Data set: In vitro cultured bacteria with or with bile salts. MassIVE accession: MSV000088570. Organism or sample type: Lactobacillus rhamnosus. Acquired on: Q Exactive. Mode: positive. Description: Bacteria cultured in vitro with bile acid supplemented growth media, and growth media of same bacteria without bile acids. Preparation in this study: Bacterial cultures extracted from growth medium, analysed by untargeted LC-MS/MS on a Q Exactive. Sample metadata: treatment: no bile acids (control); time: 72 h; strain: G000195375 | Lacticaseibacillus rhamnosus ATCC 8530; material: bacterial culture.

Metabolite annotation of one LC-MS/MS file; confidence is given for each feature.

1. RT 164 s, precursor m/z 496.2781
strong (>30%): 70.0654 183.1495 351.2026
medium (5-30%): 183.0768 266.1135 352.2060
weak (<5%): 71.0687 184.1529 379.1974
C23H38N5O7+; most likely C23H37N5O7 as [M+H]+. No structure assigned. Likely class: Polypeptides.
Ranked candidates for C23H37N5O7 [M+H]+: CCC(C)C(NC(=O)C1CCCN1C(=O)CNC(=O)C1CCC(=O)N1)C(=O)NC(C(=O)O)C(C)C (in silico) 0.08 | CC(C)CC(NC(=O)C1CCCN1C(=O)CNC(=O)C1CCC(=O)N1)C(=O)NC(C(=O)O)C(C)C (in silico) 0.06 | other 0.86
Peaks: 70.0654: C4H8N+ | 183.0768: C8H11N2O3+ | 183.1495: C10H19N2O+ | 266.1135: C12H16N3O4+ | 351.2026: C17H27N4O4+ loss of C6H11NO3

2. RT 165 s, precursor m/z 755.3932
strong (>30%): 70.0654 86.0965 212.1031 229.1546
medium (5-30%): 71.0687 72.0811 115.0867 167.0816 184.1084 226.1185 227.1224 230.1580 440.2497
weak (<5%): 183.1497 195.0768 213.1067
C33H55N8O12+; most likely C33H54N8O12 as [M+H]+. No structure assigned.
Ranked candidates for C33H54N8O12 [M+H]+: CCC(C)C(NC(=O)C1CCCN1C(=O)C(CC(N)=O)NC(=O)C1CCCN1C(=O)C(NC(=O)C(CC(=O)O)NC(=O)C(N)CO)C(C)CC)C(=O)O (in silico) 0.10 | other 0.90
Peaks: 70.0654: C4H8N+ | 72.0811: C4H10N+ | 86.0965: C5H12N+ | 115.0867: C5H11N2O+ | 167.0816: C8H11N2O2+ | 184.1084: C8H14N3O2+ | 195.0768: C9H11N2O3+ | 212.1031: C9H14N3O3+ | 226.1185: C10H16N3O3+ | 229.1546: C11H21N2O3+

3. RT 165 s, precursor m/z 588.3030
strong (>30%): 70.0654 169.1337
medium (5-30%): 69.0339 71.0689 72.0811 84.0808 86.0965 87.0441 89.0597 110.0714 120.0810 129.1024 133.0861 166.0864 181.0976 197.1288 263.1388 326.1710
C29H42N5O8+; most likely C29H41N5O8 as [M+H]+. No structure assigned.
Ranked candidates for C29H41N5O8 [M+H]+: CC(C)C(NC(=O)C1CCCN1)C(=O)NC(CCC(=O)O)C(=O)N1CCCC1C(=O)NC(Cc1ccccc1)C(=O)O 0.50 | other 0.50
Peaks: 69.0339: C4H5O+ | 70.0654: C4H8N+ | 72.0811: C4H10N+ | 84.0808: C5H10N+ | 86.0965: C5H12N+ | 87.0441: C4H7O2+ | 110.0714: C5H8N3+ | 120.0810: C8H10N+ | 129.1024: C6H13N2O+ | 166.0864: C9H12NO2+ | 169.1337: C9H17N2O+ | 181.0976: C9H13N2O2+ | 197.1288: C10H17N2O2+ | 263.1388: C14H19N2O3+ | 326.1710: C15H24N3O5+

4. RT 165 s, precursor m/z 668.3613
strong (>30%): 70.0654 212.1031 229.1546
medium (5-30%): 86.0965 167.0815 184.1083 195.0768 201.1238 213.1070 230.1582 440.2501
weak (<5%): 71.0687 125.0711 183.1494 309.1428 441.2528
C30H50N7O10+; most likely C30H49N7O10 as [M+H]+. No structure assigned.
Peaks: 70.0654: C4H8N+ | 86.0965: C5H12N+ | 167.0815: C8H11N2O2+ | 184.1083: C8H14N3O2+ | 195.0768: C9H11N2O3+ | 201.1238: C9H17N2O3+ | 212.1031: C9H14N3O3+ | 229.1546: C11H21N2O3+

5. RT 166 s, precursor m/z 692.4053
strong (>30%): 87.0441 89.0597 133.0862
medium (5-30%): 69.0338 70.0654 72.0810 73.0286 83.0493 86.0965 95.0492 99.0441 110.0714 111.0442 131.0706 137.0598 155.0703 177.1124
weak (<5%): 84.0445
The ion is C30H62NO16+.
Peaks: 69.0338: C4H5O+ | 73.0286: C3H5O2+ | 83.0493: C5H7O+ | 87.0441: C4H7O2+ | 89.0597: C4H9O2+ | 95.0492: C6H7O+ | 99.0441: C5H7O2+ | 111.0442: C6H7O2+ | 131.0706: C6H11O3+ | 133.0862: C6H13O3+ | 137.0598: C8H9O2+ | 155.0703: C8H11O3+ | 177.1124: C8H17O4+

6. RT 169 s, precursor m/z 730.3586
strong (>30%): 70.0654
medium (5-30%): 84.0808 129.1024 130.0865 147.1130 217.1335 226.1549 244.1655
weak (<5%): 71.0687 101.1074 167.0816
The ion is C35H52N7O8S+.
Peaks: 70.0654: C4H8N+ | 84.0808: C5H10N+ | 129.1024: C6H13N2O+ | 130.0865: C6H12NO2+ | 147.1130: C6H15N2O2+ | 167.0816: C8H11N2O2+ | 217.1335: C13H17N2O+ | 226.1549: C11H20N3O2+ | 244.1655: C11H22N3O3+

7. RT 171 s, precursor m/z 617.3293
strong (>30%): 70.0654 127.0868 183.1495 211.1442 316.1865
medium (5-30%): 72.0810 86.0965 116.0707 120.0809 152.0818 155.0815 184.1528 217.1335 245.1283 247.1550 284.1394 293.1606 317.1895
The ion is C30H45N6O8+.
Peaks: 70.0654: C4H8N+ | 72.0810: C4H10N+ | 86.0965: C5H12N+ | 116.0707: C5H10NO2+ | 120.0809: C8H10N+ | 127.0868: C6H11N2O+ | 152.0818: C7H10N3O+ | 155.0815: C7H11N2O2+ | 183.1495: C10H19N2O+ | 211.1442: C11H19N2O2+ | 217.1335: C13H17N2O+ | 245.1283: C14H17N2O2+ | 284.1394: C16H18N3O2+ | 316.1865: C14H26N3O5+

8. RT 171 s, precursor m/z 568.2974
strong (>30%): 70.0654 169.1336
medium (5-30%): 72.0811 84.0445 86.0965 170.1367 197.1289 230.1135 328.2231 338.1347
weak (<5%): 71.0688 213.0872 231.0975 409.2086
C26H42N5O9+; most likely C26H41N5O9 as [M+H]+. No structure assigned.
Ranked candidates for C26H41N5O9 [M+H]+: CC(C)CC(NC(=O)C(NC(=O)C1CCCN1C(=O)C(CCC(=O)O)NC(=O)C1CCC(=O)N1)C(C)C)C(=O)O (in silico) 0.12 | other 0.88
Peaks: 70.0654: C4H8N+ | 72.0811: C4H10N+ | 84.0445: C4H6NO+ | 86.0965: C5H12N+ | 169.1336: C9H17N2O+ | 197.1289: C10H17N2O2+ | 230.1135: C9H16N3O4+ | 328.2231: C16H30N3O4+ | 338.1347: C15H20N3O6+

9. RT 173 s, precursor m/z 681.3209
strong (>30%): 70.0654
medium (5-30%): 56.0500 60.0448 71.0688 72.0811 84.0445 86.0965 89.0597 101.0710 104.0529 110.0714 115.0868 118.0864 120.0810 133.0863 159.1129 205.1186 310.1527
C32H46N6NaO9+; most likely C32H46N6O9 as [M+Na]+. No structure assigned. This ion alone may not settle the call.
Peaks: 56.0500: C3H6N+ | 60.0448: C2H6NO+ | 70.0654: C4H8N+ | 72.0811: C4H10N+ | 84.0445: C4H6NO+ | 86.0965: C5H12N+ | 101.0710: C4H9N2O+ | 110.0714: C5H8N3+ | 115.0868: C5H11N2O+ | 118.0864: C5H12NO2+ | 120.0810: C8H10N+ | 159.1129: C7H15N2O2+ | 205.1186: C8H17N2O4+ | 310.1527: C16H21N3NaO2+

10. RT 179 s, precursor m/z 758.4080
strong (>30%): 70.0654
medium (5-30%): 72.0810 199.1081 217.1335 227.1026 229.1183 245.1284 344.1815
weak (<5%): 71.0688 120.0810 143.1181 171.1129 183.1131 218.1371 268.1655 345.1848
The ion is C37H56N7O10+. Likely class: Carboxylic acids and derivatives.
Peaks: 70.0654: C4H8N+ | 72.0810: C4H10N+ | 120.0810: C8H10N+ | 199.1081: C9H15N2O3+ | 217.1335: C13H17N2O+ | 227.1026: C10H15N2O4+ | 229.1183: C10H17N2O4+ | 245.1284: C14H17N2O2+ | 344.1815: C15H26N3O6+

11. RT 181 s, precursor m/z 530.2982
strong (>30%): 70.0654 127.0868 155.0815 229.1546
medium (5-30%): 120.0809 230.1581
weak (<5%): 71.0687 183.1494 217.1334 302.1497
C27H40N5O6+; most likely C27H39N5O6 as [M+H]+. No structure assigned.
Ranked candidates for C27H39N5O6 [M+H]+: CCC(C)C(NC(=O)C1CCCN1C(=O)C(Cc1ccccc1)NC(=O)C1CCCN1C(=O)CN)C(=O)O 0.49 | CC(C)CC(NC(=O)C1CCCN1C(=O)C(Cc1ccccc1)NC(=O)C1CCCN1C(=O)CN)C(=O)O 0.21 | other 0.30
Peaks: 70.0654: C4H8N+ | 120.0809: C8H10N+ | 127.0868: C6H11N2O+ | 155.0815: C7H11N2O2+ | 183.1494: C10H19N2O+ | 229.1546: C11H21N2O3+

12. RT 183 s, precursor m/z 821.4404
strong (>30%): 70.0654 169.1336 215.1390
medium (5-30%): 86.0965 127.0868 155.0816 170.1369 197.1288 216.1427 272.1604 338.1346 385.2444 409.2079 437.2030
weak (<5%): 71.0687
C38H61N8O12+; most likely C38H60N8O12 as [M+H]+. No structure assigned.
Ranked candidates for C38H60N8O12 [M+H]+: CC(C)CC(NC(=O)C(NC(=O)C1CCCN1C(=O)C(CCC(=O)O)NC(=O)C1CCC(=O)N1)C(C)C)C(=O)NCC(=O)N1CCCC1C(=O)NC(C(=O)O)C(C)C (in silico) 0.19 | other 0.81
Peaks: 70.0654: C4H8N+ | 86.0965: C5H12N+ | 127.0868: C6H11N2O+ | 155.0816: C7H11N2O2+ | 169.1336: C9H17N2O+ | 197.1288: C10H17N2O2+ | 215.1390: C10H19N2O3+ | 272.1604: C12H22N3O4+ | 338.1346: C15H20N3O6+

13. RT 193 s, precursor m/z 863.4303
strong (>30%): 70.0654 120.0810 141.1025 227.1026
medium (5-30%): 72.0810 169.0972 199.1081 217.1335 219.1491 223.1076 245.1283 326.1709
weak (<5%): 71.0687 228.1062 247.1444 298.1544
The ion is C43H59N8O11+.
Peaks: 70.0654: C4H8N+ | 72.0810: C4H10N+ | 120.0810: C8H10N+ | 141.1025: C7H13N2O+ | 169.0972: C8H13N2O2+ | 199.1081: C9H15N2O3+ | 217.1335: C13H17N2O+ | 219.1491: C13H19N2O+ | 223.1076: C11H15N2O3+ | 227.1026: C10H15N2O4+ | 245.1283: C14H17N2O2+ | 326.1709: C15H24N3O5+

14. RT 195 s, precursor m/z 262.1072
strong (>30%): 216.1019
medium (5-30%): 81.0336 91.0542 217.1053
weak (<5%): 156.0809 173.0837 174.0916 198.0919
C14H16NO4+; most likely C14H15NO4 as [M+H]+. No structure assigned.
Peaks: 81.0336: C5H5O+ loss of C9H11NO3 | 91.0542: C7H7+ loss of C7H9NO4 | 156.0809: C11H10N+ loss of C3H6O4 | 216.1019: C13H14NO2+ loss of CH2O2

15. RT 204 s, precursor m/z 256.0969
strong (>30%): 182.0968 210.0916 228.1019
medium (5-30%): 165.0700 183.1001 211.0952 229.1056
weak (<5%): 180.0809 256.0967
The ion is C15H14NO3+.
Peaks: 165.0700: C13H9+ loss of C2H5NO3 | 182.0968: C13H12N+ loss of C2H2O3 | 210.0916: C14H12NO+ loss of CH2O2 | 228.1019: C14H14NO2+ loss of CO | 256.0967: precursor

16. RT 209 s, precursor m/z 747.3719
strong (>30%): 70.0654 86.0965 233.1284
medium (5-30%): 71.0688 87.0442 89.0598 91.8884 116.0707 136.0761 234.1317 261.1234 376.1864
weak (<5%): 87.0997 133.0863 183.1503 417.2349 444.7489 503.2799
C39H51N6O9+; most likely C39H50N6O9 as [M+H]+. No structure assigned.
Ranked candidates for C39H50N6O9 [M+H]+: CC(C)CC(NC(=O)C(Cc1ccccc1)NC(=O)C1CCC(=O)N1)C(=O)N1CCCC1C(=O)NC(Cc1ccc(O)cc1)C(=O)N1CCCC1C(=O)O (in silico) 0.10 | other 0.90
Peaks: 70.0654: C4H8N+ | 86.0965: C5H12N+ | 87.0442: C4H7O2+ | 116.0707: C5H10NO2+ | 136.0761: C8H10NO+ | 233.1284: C13H17N2O2+ | 261.1234: C14H17N2O3+ | 376.1864: C19H26N3O5+

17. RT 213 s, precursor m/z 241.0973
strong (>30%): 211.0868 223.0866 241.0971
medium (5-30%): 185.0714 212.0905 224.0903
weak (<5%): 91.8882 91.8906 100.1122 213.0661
C14H13N2O2+; most likely C14H12N2O2 as [M+H]+. No structure assigned.
Ranked candidates for C14H12N2O2 [M+H]+: 3-hydroxy-1-(9H-pyrido[3,4-b]indol-1-yl)propan-1-one, O=C(CCO)c1nccc2c1[nH]c1ccccc12 (in silico) 0.21 | other 0.79
Peaks: 185.0714: C11H9N2O+ loss of C3H4O | 211.0868: C13H11N2O+ loss of CH2O | 213.0661: C12H9N2O2+ loss of C2H4 | 223.0866: C14H11N2O+ loss of H2O | 241.0971: precursor

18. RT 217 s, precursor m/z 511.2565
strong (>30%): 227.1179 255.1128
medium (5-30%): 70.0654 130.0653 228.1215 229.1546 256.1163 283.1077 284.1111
C27H35N4O6+; most likely C27H34N4O6 as [M+H]+. No structure assigned.
Peaks: 70.0654: C4H8N+ | 130.0653: C9H8N+ | 227.1179: C14H15N2O+ | 229.1546: C11H21N2O3+ | 255.1128: C15H15N2O2+ | 283.1077: C16H15N2O3+

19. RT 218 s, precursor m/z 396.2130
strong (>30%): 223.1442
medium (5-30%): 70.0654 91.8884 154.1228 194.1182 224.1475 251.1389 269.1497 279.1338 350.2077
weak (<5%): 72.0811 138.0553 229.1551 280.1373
C19H30N3O6+; most likely C19H29N3O6 as [M+H]+. No structure assigned. Likely class: Carboxylic acids and derivatives.
Peaks: 70.0654: C4H8N+ | 72.0811: C4H10N+ | 154.1228: C9H16NO+ | 194.1182: C11H16NO2+ | 223.1442: C12H19N2O2+ loss of C7H11NO4 | 251.1389: C13H19N2O3+ loss of C6H11NO3 | 269.1497: C13H21N2O4+ loss of C6H9NO2 | 279.1338: C14H19N2O4+ loss of C5H11NO2 | 350.2077: C18H28N3O4+ loss of CH2O2

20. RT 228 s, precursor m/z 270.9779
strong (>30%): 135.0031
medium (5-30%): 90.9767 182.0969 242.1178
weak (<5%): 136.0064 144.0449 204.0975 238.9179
Not annotated.

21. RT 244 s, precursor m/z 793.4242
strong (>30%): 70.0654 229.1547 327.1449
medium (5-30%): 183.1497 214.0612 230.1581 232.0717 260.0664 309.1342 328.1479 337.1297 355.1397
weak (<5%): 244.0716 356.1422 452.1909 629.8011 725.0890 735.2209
No annotation.

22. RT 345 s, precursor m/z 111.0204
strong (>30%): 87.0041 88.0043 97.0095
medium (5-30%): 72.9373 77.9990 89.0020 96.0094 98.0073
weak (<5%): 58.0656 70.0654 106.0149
No confident match or formula.

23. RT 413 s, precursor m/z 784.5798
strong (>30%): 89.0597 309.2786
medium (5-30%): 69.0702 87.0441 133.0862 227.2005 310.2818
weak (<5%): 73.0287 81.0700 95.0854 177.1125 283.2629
C40H82NO13+; most likely C40H78O13 as [M+NH4]+. No structure assigned.
Ranked candidates for C40H78O13 [M+NH4]+: CCCCCCCCC=CCCCCCCCC(=O)OCCOCCOCCOCCOCCOCCOCCOCCOCCOCCOCCO (in silico) 0.20 | other 0.80
Peaks: 69.0702: C5H9+ | 81.0700: C6H9+ | 87.0441: C4H7O2+ | 89.0597: C4H9O2+ | 133.0862: C6H13O3+ | 177.1125: C8H17O4+ | 227.2005: C14H27O2+ | 309.2786: C20H37O2+

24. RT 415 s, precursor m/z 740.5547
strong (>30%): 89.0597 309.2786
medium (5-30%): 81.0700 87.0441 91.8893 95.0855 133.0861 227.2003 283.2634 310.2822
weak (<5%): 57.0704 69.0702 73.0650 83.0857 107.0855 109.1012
C38H78NO12+; most likely C38H74O12 as [M+NH4]+. No structure assigned.
Ranked candidates for C38H74O12 [M+NH4]+: CCCCCCCCC=CCCCCCCCC(=O)OCCOCCOCCOCCOCCOCCOCCOCCOCCOCCO (in silico) 0.22 | other 0.78
Peaks: 81.0700: C6H9+ | 83.0857: C6H11+ | 87.0441: C4H7O2+ | 89.0597: C4H9O2+ | 95.0855: C7H11+ | 109.1012: C8H13+ | 133.0861: C6H13O3+ | 227.2003: C14H27O2+ | 283.2634: C18H35O2+ | 309.2786: C20H37O2+

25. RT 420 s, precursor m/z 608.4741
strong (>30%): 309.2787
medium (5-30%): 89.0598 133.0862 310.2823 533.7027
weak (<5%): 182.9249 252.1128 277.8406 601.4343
C32H66NO9+; most likely C32H62O9 as [M+NH4]+. No structure assigned. Likely class: Fatty Acyls.
Ranked candidates for C32H62O9 [M+NH4]+: CCCCCCCCC=CCCCCCCCC(=O)OCCOCCOCCOCCOCCOCCOCCO (in silico) 0.21 | other 0.79
Peaks: 309.2787: C20H37O2+

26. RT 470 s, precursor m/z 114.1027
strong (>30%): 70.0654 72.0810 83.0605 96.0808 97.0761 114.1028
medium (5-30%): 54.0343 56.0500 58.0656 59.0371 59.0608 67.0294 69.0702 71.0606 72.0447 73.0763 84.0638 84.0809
The ion is C5H12N3+.
Peaks: 54.0343: C3H4N+ loss of C2H8N2 | 56.0500: C3H6N+ loss of C2H6N2 | 58.0656: C3H8N+ loss of C2H4N2 | 59.0608: C2H7N2+ loss of C3H5N | 70.0654: C4H8N+ loss of CH4N2 | 71.0606: C3H7N2+ loss of C2H5N | 72.0810: C4H10N+ loss of CH2N2 | 73.0763: C3H9N2+ loss of C2H3N | 83.0605: C4H7N2+ loss of CH5N | 97.0761: C5H9N2+ loss of NH3 | 114.1028: precursor
